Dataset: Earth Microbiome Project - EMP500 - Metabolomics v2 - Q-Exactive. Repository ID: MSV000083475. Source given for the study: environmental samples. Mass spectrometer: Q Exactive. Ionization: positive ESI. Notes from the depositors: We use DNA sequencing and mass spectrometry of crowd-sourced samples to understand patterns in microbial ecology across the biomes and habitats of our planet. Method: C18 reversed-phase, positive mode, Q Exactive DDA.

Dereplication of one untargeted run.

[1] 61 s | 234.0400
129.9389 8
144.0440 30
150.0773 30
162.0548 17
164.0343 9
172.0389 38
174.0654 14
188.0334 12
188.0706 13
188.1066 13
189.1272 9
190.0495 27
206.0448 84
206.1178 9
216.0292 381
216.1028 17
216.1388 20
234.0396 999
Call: Likely formula C11H7NO5 ([M+H]+, ion C11H8NO5+).
Peaks: m/z 144.0440 C9H6NO+; m/z 162.0548 C9H8NO2+; m/z 172.0389 C10H6NO2+; m/z 190.0495 C10H8NO3+; m/z 206.0448 C10H8NO4+; m/z 216.0292 C11H6NO4+; m/z 234.0396 precursor

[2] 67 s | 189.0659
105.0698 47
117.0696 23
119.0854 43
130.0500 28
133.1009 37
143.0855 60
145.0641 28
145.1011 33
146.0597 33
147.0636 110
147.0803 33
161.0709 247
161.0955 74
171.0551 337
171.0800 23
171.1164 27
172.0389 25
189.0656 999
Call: Likely formula C10H8N2O2 ([M+H]+, ion C10H9N2O2+).
Peaks: m/z 105.0698 C8H9+; m/z 117.0696 C9H9+; m/z 146.0597 C9H8NO+; m/z 161.0709 C9H9N2O+; m/z 171.0551 C10H7N2O+; m/z 172.0389 C10H6NO2+; m/z 189.0656 precursor

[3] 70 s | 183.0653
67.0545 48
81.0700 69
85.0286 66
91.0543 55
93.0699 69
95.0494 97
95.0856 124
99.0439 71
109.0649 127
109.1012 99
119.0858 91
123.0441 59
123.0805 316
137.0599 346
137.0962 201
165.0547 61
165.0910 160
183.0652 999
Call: The ion is C9H11O4+.
Peaks: m/z 67.0545 C5H7+; m/z 81.0700 C6H9+; m/z 85.0286 C4H5O2+; m/z 91.0543 C7H7+; m/z 93.0699 C7H9+; m/z 95.0494 C6H7O+; m/z 95.0856 C7H11+; m/z 99.0439 C5H7O2+; m/z 109.0649 C7H9O+; m/z 123.0441 C7H7O2+; m/z 137.0599 C8H9O2+; m/z 165.0547 C9H9O3+; m/z 183.0652 precursor

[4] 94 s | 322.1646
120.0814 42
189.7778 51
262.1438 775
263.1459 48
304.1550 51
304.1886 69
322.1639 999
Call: Likely formula C17H23NO5 ([M+H]+, ion C17H24NO5+).
Peaks: m/z 120.0814 C8H10N+; m/z 262.1438 C15H20NO3+; m/z 304.1550 C17H22NO4+; m/z 322.1639 precursor

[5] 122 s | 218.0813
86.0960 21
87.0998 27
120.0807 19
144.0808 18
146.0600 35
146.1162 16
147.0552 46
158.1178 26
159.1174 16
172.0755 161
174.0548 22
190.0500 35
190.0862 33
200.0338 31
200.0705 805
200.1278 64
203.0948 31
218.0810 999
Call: The ion is C12H12NO3+.
Peaks: m/z 146.0600 C9H8NO+; m/z 172.0755 C11H10NO+; m/z 190.0500 C10H8NO3+; m/z 190.0862 C11H12NO2+; m/z 200.0705 C12H10NO2+; m/z 218.0810 precursor

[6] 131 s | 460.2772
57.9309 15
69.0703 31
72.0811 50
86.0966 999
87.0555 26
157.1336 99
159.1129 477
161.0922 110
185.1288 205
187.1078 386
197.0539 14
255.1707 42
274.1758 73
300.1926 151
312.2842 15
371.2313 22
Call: Likely formula C20H37N5O7 ([M+H]+, ion C20H38N5O7+). Likely class: Carboxylic acids and derivatives.
Peaks: m/z 72.0811 C4H10N+; m/z 86.0966 C5H12N+; m/z 157.1336 C8H17N2O+; m/z 161.0922 C6H13N2O3+; m/z 185.1288 C9H17N2O2+; m/z 187.1078 C8H15N2O3+; m/z 255.1707 C13H23N2O3+; m/z 274.1758 C12H24N3O4+; m/z 300.1926 C14H26N3O4+
Chance of each structure for C20H37N5O7 [M+H]+: CCC(C)C(NC(=O)C(NC(=O)C(N)CO)C(C)C)C(=O)NC(C)C(=O)NC(C)C(=O)O (in silico), p=11%; something else, p=89%

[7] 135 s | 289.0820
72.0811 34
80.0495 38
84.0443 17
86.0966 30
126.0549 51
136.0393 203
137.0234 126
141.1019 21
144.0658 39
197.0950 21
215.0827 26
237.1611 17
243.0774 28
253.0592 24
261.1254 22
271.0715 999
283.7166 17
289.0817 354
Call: Likely formula C14H12N2O5 ([M+H]+, ion C14H13N2O5+). Likely class: Benzene and substituted derivatives.
Peaks: m/z 126.0549 C6H8NO2+; m/z 136.0393 C7H6NO2+; m/z 137.0234 C7H5O3+; m/z 271.0715 C14H11N2O4+; m/z 289.0817 precursor
Chance of each structure for C14H12N2O5 [M+H]+: Cn1ccc(C(=O)Nc2ccc(O)c(C(=O)O)c2)cc1=O, p=29%; Cc1cc(C(=O)Nc2ccc(C(=O)O)c(O)c2)cc(=O)[nH]1, p=4%; something else, p=67%

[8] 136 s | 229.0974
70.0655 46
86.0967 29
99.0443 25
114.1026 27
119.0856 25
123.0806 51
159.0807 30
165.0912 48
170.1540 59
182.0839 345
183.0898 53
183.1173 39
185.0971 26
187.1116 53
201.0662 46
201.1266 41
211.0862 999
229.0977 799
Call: Likely formula C13H12N2O2 ([M+H]+, ion C13H13N2O2+).
Peaks: m/z 70.0655 C4H8N+; m/z 182.0839 C12H10N2+•; m/z 201.0662 C11H9N2O2+; m/z 211.0862 C13H11N2O+; m/z 229.0977 precursor
Chance of each structure for C13H12N2O2 [M+H]+: 2-(2-aminoanilino)benzoic acid, Nc1ccccc1Nc1ccccc1C(=O)O, p=18%; 1-(9H-pyrido[3,4-b]indol-1-yl)ethane-1,2-diol, OCC(O)c1nccc2c1[nH]c1ccccc12, p=9%; 9-amino-1,2-dihydroacridine-1,2-diol, Nc1c2c(nc3ccccc13)C=CC(O)C2O, p=9%; something else, p=64%

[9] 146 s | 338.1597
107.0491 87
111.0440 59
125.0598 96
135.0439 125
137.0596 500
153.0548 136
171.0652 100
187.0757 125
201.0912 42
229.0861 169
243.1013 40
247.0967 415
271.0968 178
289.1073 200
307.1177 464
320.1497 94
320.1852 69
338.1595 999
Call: The ion is C17H24NO6+.
Peaks: m/z 107.0491 C7H7O+; m/z 111.0440 C6H7O2+; m/z 125.0598 C7H9O2+; m/z 135.0439 C8H7O2+; m/z 137.0596 C8H9O2+; m/z 153.0548 C8H9O3+; m/z 171.0652 C8H11O4+; m/z 187.0757 C12H11O2+; m/z 201.0912 C13H13O2+; m/z 229.0861 C14H13O3+; m/z 243.1013 C15H15O3+; m/z 247.0967 C14H15O4+; m/z 271.0968 C16H15O4+; m/z 289.1073 C16H17O5+; m/z 307.1177 C16H19O6+; m/z 320.1497 C17H22NO5+; m/z 338.1595 precursor

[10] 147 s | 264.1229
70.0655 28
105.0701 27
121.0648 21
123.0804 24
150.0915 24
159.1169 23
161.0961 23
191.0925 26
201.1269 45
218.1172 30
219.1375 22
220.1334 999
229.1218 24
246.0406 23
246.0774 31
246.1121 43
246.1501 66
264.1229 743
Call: The ion is C14H18NO4+.
Peaks: m/z 220.1334 C13H18NO2+; m/z 246.1121 C14H16NO3+; m/z 264.1229 precursor
Chance of each structure for C14H17NO4 [M+H]+: CCC1(O)C(=O)OCc2c1cc1n(c2=O)CCCC1 (in silico), p=12%; CCC1(O)C(=O)OCc2c1c(C)c1n(c2=O)CCC1, p=5%; CCC1(OC)C(=O)OCc2c1cc1n(c2=O)CCC1, p=4%; something else, p=79%

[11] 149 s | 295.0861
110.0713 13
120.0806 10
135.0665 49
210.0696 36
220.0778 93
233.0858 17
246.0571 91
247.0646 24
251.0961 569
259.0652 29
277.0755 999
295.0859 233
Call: Likely formula C12H14N4O3S ([M+H]+, ion C12H15N4O3S+).
Peaks: m/z 135.0665 C6H7N4+; m/z 251.0961 C11H15N4OS+; m/z 277.0755 C12H13N4O2S+; m/z 295.0859 precursor

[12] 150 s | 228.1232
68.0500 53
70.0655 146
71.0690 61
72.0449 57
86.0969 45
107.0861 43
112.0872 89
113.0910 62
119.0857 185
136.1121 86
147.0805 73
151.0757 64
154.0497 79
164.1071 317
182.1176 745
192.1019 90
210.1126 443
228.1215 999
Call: No confident match or formula.

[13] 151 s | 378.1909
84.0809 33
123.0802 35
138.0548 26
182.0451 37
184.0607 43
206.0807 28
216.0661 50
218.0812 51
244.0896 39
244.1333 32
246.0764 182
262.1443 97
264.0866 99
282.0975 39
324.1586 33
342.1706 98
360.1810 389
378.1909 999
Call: Likely formula C20H27NO6 ([M+H]+, ion C20H28NO6+).
Peaks: m/z 84.0809 C5H10N+; m/z 123.0802 C8H11O+; m/z 138.0548 C7H8NO2+; m/z 182.0451 C8H8NO4+; m/z 184.0607 C8H10NO4+; m/z 206.0807 C11H12NO3+; m/z 216.0661 C12H10NO3+; m/z 218.0812 C12H12NO3+; m/z 244.1333 C15H18NO2+; m/z 246.0764 C13H12NO4+; m/z 262.1443 C15H20NO3+; m/z 264.0866 C13H14NO5+; m/z 282.0975 C13H16NO6+; m/z 324.1586 C20H22NO3+; m/z 342.1706 C20H24NO4+; m/z 360.1810 C20H26NO5+; m/z 378.1909 precursor

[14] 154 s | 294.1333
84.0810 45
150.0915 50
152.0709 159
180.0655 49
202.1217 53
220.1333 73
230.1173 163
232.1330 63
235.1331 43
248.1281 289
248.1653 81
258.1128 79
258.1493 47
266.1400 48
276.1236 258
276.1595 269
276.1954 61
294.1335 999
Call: The ion is C15H20NO5+.
Peaks: m/z 84.0810 C5H10N+; m/z 150.0915 C9H12NO+; m/z 152.0709 C8H10NO2+; m/z 180.0655 C9H10NO3+; m/z 220.1333 C13H18NO2+; m/z 230.1173 C14H16NO2+; m/z 232.1330 C14H18NO2+; m/z 235.1331 C14H19O3+; m/z 248.1281 C14H18NO3+; m/z 258.1128 C15H16NO3+; m/z 276.1236 C15H18NO4+; m/z 294.1335 precursor

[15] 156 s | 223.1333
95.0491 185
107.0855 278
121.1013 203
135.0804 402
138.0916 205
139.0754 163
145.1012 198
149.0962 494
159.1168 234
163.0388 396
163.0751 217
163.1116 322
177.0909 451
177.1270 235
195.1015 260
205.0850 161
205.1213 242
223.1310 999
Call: No annotation.

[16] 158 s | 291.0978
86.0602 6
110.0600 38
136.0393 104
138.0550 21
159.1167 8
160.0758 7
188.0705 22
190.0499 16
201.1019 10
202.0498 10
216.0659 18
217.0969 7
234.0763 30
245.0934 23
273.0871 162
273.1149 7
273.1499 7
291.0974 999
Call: Likely formula C14H14N2O5 ([M+H]+, ion C14H15N2O5+).
Peaks: m/z 110.0600 C6H8NO+; m/z 136.0393 C7H6NO2+; m/z 138.0550 C7H8NO2+; m/z 160.0758 C10H10NO+; m/z 188.0705 C11H10NO2+; m/z 190.0499 C10H8NO3+; m/z 201.1019 C12H13N2O+; m/z 202.0498 C11H8NO3+; m/z 216.0659 C12H10NO3+; m/z 217.0969 C12H13N2O2+; m/z 234.0763 C12H12NO4+; m/z 273.0871 C14H13N2O4+; m/z 291.0974 precursor
Chance of each structure for C14H14N2O5 [M+H]+: Cc1noc(C)c1CC(=O)Nc1ccc(C(=O)O)c(O)c1, p=28%; Cc1noc(C)c1CC(=O)Nc1ccc(O)c(C(=O)O)c1, p=4%; something else, p=68%

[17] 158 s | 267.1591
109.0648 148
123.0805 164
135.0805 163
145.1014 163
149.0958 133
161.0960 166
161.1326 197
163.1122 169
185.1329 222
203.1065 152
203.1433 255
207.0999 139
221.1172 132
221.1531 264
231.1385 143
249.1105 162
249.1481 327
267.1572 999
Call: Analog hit: artemisinin | CC1CCC2C(C)C(=O)OC3OC4(C)CCC1C32OO4 | [M+H-H2O]+ | delta +2.0157 | +H2. 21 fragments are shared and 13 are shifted. That gives C15H23O4+. The scaffold is a hypothesis.
Peaks: m/z 109.0648 C7H9O+; m/z 123.0805 C8H11O+; m/z 135.0805 C9H11O+; m/z 149.0958 C10H13O+; m/z 161.0960 C11H13O+; m/z 163.1122 C11H15O+; m/z 185.1329 C14H17+; m/z 203.1433 C14H19O+; m/z 221.1531 C14H21O2+; m/z 231.1385 C15H19O2+; m/z 249.1481 C15H21O3+; m/z 267.1572 precursor

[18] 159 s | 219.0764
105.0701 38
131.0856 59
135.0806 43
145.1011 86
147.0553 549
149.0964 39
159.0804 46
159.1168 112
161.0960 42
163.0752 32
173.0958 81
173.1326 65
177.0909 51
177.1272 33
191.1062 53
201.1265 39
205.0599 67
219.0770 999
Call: Likely formula C11H10N2O3 ([M+H]+, ion C11H11N2O3+).
Peaks: m/z 105.0701 C8H9+; m/z 135.0806 C9H11O+; m/z 147.0553 C8H7N2O+; m/z 163.0752 C10H11O2+; m/z 219.0770 precursor

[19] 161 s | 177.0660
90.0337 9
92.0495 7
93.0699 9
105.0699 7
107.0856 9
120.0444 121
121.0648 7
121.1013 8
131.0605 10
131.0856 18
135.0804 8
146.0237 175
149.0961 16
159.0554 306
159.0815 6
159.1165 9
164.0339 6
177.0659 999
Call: Likely formula C9H8N2O2 ([M+H]+, ion C9H9N2O2+). Likely class: Diazanaphthalenes.
Peaks: m/z 120.0444 C7H6NO+; m/z 159.0554 C9H7N2O+; m/z 177.0659 precursor
Chance of each structure for C9H8N2O2 [M+H]+: 3-methyl-1H-quinazoline-2,4-dione, Cn1c(=O)[nH]c2ccccc2c1=O, p=41%; 2-(methylamino)-3,1-benzoxazin-4-one, CNc1nc2ccccc2c(=O)o1, p=5%; something else, p=54%

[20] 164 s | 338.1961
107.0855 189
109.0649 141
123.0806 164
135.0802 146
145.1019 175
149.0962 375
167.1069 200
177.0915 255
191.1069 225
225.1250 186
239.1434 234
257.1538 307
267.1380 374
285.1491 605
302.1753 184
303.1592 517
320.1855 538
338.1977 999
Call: The ion is C18H28NO5+.
Peaks: m/z 107.0855 C8H11+; m/z 109.0649 C7H9O+; m/z 123.0806 C8H11O+; m/z 135.0802 C9H11O+; m/z 149.0962 C10H13O+; m/z 167.1069 C10H15O2+; m/z 177.0915 C11H13O2+; m/z 191.1069 C12H15O2+; m/z 239.1434 C17H19O+; m/z 257.1538 C17H21O2+; m/z 267.1380 C18H19O2+; m/z 285.1491 C18H21O3+; m/z 302.1753 C18H24NO3+; m/z 303.1592 C18H23O4+; m/z 320.1855 C18H26NO4+; m/z 338.1977 precursor

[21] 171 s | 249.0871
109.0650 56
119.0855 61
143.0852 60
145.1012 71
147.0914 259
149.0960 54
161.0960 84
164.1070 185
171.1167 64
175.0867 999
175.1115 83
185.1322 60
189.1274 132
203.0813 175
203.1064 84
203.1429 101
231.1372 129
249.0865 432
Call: Likely formula C12H12N2O4 ([M+H]+, ion C12H13N2O4+).
Peaks: m/z 109.0650 C7H9O+; m/z 119.0855 C9H11+; m/z 143.0852 C11H11+; m/z 147.0914 C9H11N2+; m/z 161.0960 C11H13O+; m/z 175.0867 C10H11N2O+; m/z 203.0813 C11H11N2O2+; m/z 249.0865 precursor

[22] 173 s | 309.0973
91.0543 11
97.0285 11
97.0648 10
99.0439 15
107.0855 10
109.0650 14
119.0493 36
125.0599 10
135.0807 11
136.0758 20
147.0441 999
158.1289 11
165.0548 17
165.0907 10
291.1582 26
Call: The ion is C15H17O7+. Likely class: Cinnamic acids and derivatives.
Peaks: m/z 147.0441 C9H7O2+

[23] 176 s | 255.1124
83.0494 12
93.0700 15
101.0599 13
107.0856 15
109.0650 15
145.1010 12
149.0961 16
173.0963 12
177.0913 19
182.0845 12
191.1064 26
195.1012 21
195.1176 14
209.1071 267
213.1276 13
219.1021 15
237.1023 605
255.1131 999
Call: Likely formula C15H14N2O2 ([M+H]+, ion C15H15N2O2+).
Peaks: m/z 209.1071 C14H13N2+; m/z 237.1023 C15H13N2O+; m/z 255.1131 precursor

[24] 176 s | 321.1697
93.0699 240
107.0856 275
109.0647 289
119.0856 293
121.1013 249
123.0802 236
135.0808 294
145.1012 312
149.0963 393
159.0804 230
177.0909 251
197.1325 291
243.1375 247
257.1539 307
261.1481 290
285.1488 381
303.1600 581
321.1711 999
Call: Likely formula C18H24O5 ([M+H]+, ion C18H25O5+).
Peaks: m/z 93.0699 C7H9+; m/z 107.0856 C8H11+; m/z 109.0647 C7H9O+; m/z 119.0856 C9H11+; m/z 123.0802 C8H11O+; m/z 135.0808 C9H11O+; m/z 149.0963 C10H13O+; m/z 159.0804 C11H11O+; m/z 177.0909 C11H13O2+; m/z 197.1325 C15H17+; m/z 243.1375 C16H19O2+; m/z 257.1539 C17H21O2+; m/z 261.1481 C16H21O3+; m/z 285.1488 C18H21O3+; m/z 303.1600 C18H23O4+; m/z 321.1711 precursor

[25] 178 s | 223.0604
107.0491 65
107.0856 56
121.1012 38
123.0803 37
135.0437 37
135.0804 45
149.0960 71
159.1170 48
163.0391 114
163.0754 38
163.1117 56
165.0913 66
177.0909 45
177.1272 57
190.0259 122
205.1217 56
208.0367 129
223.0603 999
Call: Likely formula C11H10O5 ([M+H]+, ion C11H11O5+).
Peaks: m/z 107.0491 C7H7O+; m/z 107.0856 C8H11+; m/z 123.0803 C8H11O+; m/z 135.0437 C8H7O2+; m/z 135.0804 C9H11O+; m/z 163.0391 C9H7O3+; m/z 190.0259 C10H6O4+•; m/z 208.0367 C10H8O5+•; m/z 223.0603 precursor
Chance of each structure for C11H10O5 [M+H]+: Fraxidin, COc1cc2ccc(=O)oc2c(O)c1OC, p=6%; Isofraxidin, COc1cc2ccc(=O)oc2c(OC)c1O, p=5%; 6-hydroxy-7,8-dimethoxycoumarin, COc1c(O)cc2ccc(=O)oc2c1OC, p=3%; something else, p=86%

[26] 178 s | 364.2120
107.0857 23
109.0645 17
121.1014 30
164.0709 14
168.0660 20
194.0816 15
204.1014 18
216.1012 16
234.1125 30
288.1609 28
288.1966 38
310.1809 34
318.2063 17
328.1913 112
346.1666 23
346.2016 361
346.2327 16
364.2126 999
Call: Likely formula C20H29NO5 ([M+H]+, ion C20H30NO5+).
Peaks: m/z 107.0857 C8H11+; m/z 109.0645 C7H9O+; m/z 168.0660 C8H10NO3+; m/z 194.0816 C10H12NO3+; m/z 204.1014 C12H14NO2+; m/z 216.1012 C13H14NO2+; m/z 234.1125 C13H16NO3+; m/z 288.1966 C18H26NO2+; m/z 310.1809 C20H24NO2+; m/z 318.2063 C19H28NO3+; m/z 328.1913 C20H26NO3+; m/z 346.2016 C20H28NO4+; m/z 364.2126 precursor
Chance of each structure for C20H29NO5 [M+H]+: CN1C(=O)C2CC3OC3(CCC3OC3(C)CCC3OC3(C)C)CC2C1=O, p=8%; CC(C)C=C1NC(=O)C(CC=CCC(C)O)(C2CC(=O)OC(C)C2)C1=O, p=6%; something else, p=86%

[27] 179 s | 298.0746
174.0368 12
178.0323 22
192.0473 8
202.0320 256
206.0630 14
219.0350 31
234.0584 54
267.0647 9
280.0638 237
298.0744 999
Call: C13H16NO5S+ fits the precursor and fragments; [M+H]+ of C13H15NO5S. Structure not assigned.
Peaks: m/z 174.0368 C10H8NS+; m/z 178.0323 C9H8NOS+; m/z 202.0320 C11H8NOS+; m/z 206.0630 C11H12NOS+; m/z 219.0350 C11H9NO2S+•; m/z 234.0584 C12H12NO2S+; m/z 280.0638 C13H14NO4S+; m/z 298.0744 precursor

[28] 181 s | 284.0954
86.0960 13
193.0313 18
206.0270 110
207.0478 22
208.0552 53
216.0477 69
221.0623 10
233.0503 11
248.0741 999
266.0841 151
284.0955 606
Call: Best ion formula, uncertain: C13H18NO4S+.
Peaks: m/z 206.0270 C10H8NO2S+; m/z 216.0477 C12H10NOS+; m/z 248.0741 C13H14NO2S+; m/z 266.0841 C13H16NO3S+; m/z 284.0955 precursor

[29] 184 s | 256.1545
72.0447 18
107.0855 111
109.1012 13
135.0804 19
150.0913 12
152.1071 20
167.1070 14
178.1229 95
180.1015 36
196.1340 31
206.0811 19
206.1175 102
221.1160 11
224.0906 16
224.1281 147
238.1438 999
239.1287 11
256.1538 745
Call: Likely formula C13H21NO4 ([M+H]+, ion C13H22NO4+).
Peaks: m/z 107.0855 C8H11+; m/z 178.1229 C11H16NO+; m/z 206.1175 C12H16NO2+; m/z 224.1281 C12H18NO3+; m/z 238.1438 C13H20NO3+; m/z 256.1538 precursor
